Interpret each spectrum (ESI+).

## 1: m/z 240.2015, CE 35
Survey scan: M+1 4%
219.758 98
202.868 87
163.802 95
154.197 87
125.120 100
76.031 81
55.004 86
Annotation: Not annotated. Eluted at 5.3 min.

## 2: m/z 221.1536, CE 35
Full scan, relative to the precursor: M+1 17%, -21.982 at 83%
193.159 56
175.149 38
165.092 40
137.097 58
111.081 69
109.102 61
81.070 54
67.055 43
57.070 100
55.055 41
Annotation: The ion is C14H21O2+. Eluted at 5.3 min.
Assigned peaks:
  55.055 C4H7+ loss of C10H14O2
  57.070 C4H9+ loss of C10H12O2
  67.055 C5H7+ loss of C9H14O2
  81.070 C6H9+ loss of C8H12O2
  109.102 C8H13+ loss of C6H8O2
  111.081 C7H11O+ loss of C7H10O
  137.097 C9H13O+ loss of C5H8O
  165.092 C10H13O2+ loss of C4H8
  175.149 C13H19+ loss of CH2O2
  193.159 C13H21O+ loss of CO

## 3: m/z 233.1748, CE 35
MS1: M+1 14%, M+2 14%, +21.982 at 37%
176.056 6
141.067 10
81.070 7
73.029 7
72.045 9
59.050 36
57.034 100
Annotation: The ion is C12H25O4+. Eluted at 5.4 min.
Possible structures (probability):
  C=CCOCC(C)OCC(C)OCC(C)O as [M+H]+ 5%
  Tetrapropylene glycol, CC(O)COC(C)COC(C)COC(C)CO as [M+H-H2O]+ 5%
  other 90%
Assigned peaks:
  57.034 C3H5O+ loss of C9H20O3
  59.050 C3H7O+ loss of C9H18O3
  73.029 C3H5O2+ loss of C9H20O2
  81.070 C6H9+ loss of C6H16O4

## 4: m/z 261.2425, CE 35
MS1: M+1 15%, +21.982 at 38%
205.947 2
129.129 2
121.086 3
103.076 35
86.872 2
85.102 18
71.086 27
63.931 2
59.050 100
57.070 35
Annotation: Ion C15H33O3+, likely [M+H]+ of C15H32O3; structure open. Eluted at 5.3 min.
Possible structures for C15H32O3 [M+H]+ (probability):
  1-[2-(2-methoxyethoxy)ethoxy]decane, CCCCCCCCCCOCCOCCOC 45%
  other 55%
Assigned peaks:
  57.070 C4H9+
  59.050 C3H7O+
  71.086 C5H11+ loss of C10H22O3
  85.102 C6H13+ loss of C9H20O3
  103.076 C5H11O2+ loss of C10H22O

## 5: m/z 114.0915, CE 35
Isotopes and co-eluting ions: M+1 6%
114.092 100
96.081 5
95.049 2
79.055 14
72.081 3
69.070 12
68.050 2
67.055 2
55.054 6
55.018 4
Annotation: The ion is C6H12NO+. Eluted at 5.4 min.
Assigned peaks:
  55.018 C3H3O+ loss of C3H9N
  55.054 C4H7+ loss of C2H5NO
  67.055 C5H7+ loss of CH5NO
  68.050 C4H6N+ loss of C2H6O
  69.070 C5H9+ loss of CH3NO
  72.081 C4H10N+ loss of C2H2O
  79.055 C6H7+ loss of H2O + NH3
  96.081 C6H10N+ loss of H2O
  114.092 precursor

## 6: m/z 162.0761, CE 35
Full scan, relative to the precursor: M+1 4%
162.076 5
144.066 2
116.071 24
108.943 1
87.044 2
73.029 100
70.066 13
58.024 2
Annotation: The ion is C6H12NO4+. Eluted at 5.3 min.
Assigned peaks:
  70.066 C4H8N+ loss of C2H4O4
  73.029 C3H5O2+ loss of C3H7NO2
  116.071 C5H10NO2+ loss of CH2O2
  162.076 precursor

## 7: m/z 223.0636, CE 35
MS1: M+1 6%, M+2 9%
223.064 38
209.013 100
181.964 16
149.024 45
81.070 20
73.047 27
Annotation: Unassigned. Eluted at 5.3 min.

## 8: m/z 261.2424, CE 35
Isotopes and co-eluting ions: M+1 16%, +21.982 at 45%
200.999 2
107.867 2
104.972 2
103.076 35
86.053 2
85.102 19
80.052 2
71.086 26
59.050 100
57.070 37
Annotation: Ion C15H33O3+, likely [M+H]+ of C15H32O3; structure open. Class: Organooxygen compounds. Eluted at 5.4 min.
Possible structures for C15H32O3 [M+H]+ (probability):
  1-[2-(2-methoxyethoxy)ethoxy]decane, CCCCCCCCCCOCCOCCOC 45%
  other 55%
Assigned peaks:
  57.070 C4H9+
  59.050 C3H7O+
  71.086 C5H11+ loss of C10H22O3
  85.102 C6H13+ loss of C9H20O3
  103.076 C5H11O2+ loss of C10H22O

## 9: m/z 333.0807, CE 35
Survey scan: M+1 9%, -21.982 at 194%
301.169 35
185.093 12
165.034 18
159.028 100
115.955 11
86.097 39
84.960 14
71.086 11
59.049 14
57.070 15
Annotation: Ion C12H14N4NaO6+, likely [M+Na]+ of C12H14N4O6; structure open. Class: Purine nucleosides. This ion alone may not settle the call. Eluted at 5.3 min.
Assigned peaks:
  57.070 C4H9+
  59.049 C3H7O+
  71.086 C5H11+
  159.028 C5H4N4NaO+ loss of C7H10O5
  185.093 C8H13N2O3+ loss of C4HN2NaO3

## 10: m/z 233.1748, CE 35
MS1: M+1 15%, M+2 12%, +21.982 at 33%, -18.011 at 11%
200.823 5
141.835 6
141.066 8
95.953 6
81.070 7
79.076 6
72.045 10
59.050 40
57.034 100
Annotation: The ion is C12H25O4+. Eluted at 5.3 min.
Possible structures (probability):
  C=CCOCC(C)OCC(C)OCC(C)O as [M+H]+ 5%
  Tetrapropylene glycol, CC(O)COC(C)COC(C)COC(C)CO as [M+H-H2O]+ 5%
  other 90%
Assigned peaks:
  57.034 C3H5O+ loss of C9H20O3
  59.050 C3H7O+ loss of C9H18O3
  81.070 C6H9+ loss of C6H16O4

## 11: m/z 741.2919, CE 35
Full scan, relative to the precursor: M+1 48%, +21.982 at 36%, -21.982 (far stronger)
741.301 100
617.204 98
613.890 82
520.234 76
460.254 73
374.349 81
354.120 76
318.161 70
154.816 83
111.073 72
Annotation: Unassigned. Eluted at 5.3 min.

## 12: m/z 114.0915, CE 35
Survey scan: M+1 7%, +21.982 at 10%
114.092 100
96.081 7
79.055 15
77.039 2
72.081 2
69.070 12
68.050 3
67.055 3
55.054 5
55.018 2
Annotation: The ion is C6H12NO+. Eluted at 5.3 min.
Assigned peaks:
  55.018 C3H3O+ loss of C3H9N
  55.054 C4H7+ loss of C2H5NO
  67.055 C5H7+ loss of CH5NO
  68.050 C4H6N+ loss of C2H6O
  69.070 C5H9+ loss of CH3NO
  72.081 C4H10N+ loss of C2H2O
  79.055 C6H7+ loss of H2O + NH3
  96.081 C6H10N+ loss of H2O
  114.092 precursor

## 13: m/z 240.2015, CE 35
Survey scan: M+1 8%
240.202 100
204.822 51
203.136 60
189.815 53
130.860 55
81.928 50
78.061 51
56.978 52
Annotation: No annotation. Eluted at 5.3 min.

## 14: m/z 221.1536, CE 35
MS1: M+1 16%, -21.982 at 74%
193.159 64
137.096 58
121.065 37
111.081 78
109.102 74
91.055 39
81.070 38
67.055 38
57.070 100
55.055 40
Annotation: The ion is C14H21O2+. Eluted at 5.4 min.
Assigned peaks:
  55.055 C4H7+ loss of C10H14O2
  57.070 C4H9+ loss of C10H12O2
  67.055 C5H7+ loss of C9H14O2
  81.070 C6H9+ loss of C8H12O2
  91.055 C7H7+ loss of C7H14O2
  109.102 C8H13+ loss of C6H8O2
  111.081 C7H11O+ loss of C7H10O
  121.065 C8H9O+ loss of C6H12O
  137.096 C9H13O+ loss of C5H8O
  193.159 C13H21O+ loss of CO

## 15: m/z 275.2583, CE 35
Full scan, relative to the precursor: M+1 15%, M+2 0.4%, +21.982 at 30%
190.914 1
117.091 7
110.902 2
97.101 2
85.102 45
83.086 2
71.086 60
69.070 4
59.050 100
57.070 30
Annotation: Ion C16H35O3+, likely [M+H]+ of C16H34O3; structure open. Eluted at 5.4 min.
Possible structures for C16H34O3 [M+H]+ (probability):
  1-(1-decoxypropan-2-yloxy)propan-2-ol, CCCCCCCCCCOCC(C)OCC(C)O 11%
  CC(C)CCCC(C)CCOCC(C)OCC(C)O (in silico) 8%
  other 81%
Assigned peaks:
  57.070 C4H9+
  59.050 C3H7O+
  69.070 C5H9+
  71.086 C5H11+
  85.102 C6H13+ loss of C10H22O3
  117.091 C6H13O2+ loss of C10H22O

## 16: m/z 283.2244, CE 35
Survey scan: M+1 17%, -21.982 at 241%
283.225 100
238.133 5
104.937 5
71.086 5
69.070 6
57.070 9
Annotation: Ion C15H32NaO3+, likely [M+Na]+ of C15H32O3; structure open. This ion alone may not settle the call. Eluted at 5.3 min.
Assigned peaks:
  57.070 C4H9+
  69.070 C5H9+
  71.086 C5H11+
  283.225 precursor

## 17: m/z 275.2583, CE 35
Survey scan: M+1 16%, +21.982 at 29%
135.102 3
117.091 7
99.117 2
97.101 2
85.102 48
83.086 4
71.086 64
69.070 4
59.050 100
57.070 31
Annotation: Ion C16H35O3+, likely [M+H]+ of C16H34O3; structure open. Eluted at 5.3 min.
Possible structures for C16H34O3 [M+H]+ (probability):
  1-(1-decoxypropan-2-yloxy)propan-2-ol, CCCCCCCCCCOCC(C)OCC(C)O 11%
  CC(C)CCCC(C)CCOCC(C)OCC(C)O (in silico) 8%
  other 81%
Assigned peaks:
  57.070 C4H9+
  59.050 C3H7O+
  71.086 C5H11+
  85.102 C6H13+ loss of C10H22O3
  117.091 C6H13O2+ loss of C10H22O

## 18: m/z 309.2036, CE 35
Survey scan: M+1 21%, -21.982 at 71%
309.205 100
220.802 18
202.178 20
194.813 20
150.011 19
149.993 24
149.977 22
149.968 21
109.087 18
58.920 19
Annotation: Not annotated. Eluted at 5.4 min.

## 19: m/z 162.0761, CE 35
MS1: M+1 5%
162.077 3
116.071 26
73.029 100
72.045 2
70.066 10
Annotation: The ion is C6H12NO4+. Eluted at 5.4 min.
Assigned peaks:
  70.066 C4H8N+ loss of C2H4O4
  73.029 C3H5O2+ loss of C3H7NO2
  116.071 C5H10NO2+ loss of CH2O2
  162.077 precursor

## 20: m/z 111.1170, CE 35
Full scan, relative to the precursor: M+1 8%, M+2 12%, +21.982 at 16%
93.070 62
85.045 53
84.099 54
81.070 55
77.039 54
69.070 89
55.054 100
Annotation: The ion is C8H15+. Eluted at 5.4 min.
Assigned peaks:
  55.054 C4H7+ loss of C4H8
  69.070 C5H9+ loss of C3H6
  81.070 C6H9+ loss of C2H6

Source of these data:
Source: Vibrio cholerae
Acquired on: Thermo Fusion Orbitrap
Method: rp pos
Material: bacterial cells
Strain: N16961 background
Sample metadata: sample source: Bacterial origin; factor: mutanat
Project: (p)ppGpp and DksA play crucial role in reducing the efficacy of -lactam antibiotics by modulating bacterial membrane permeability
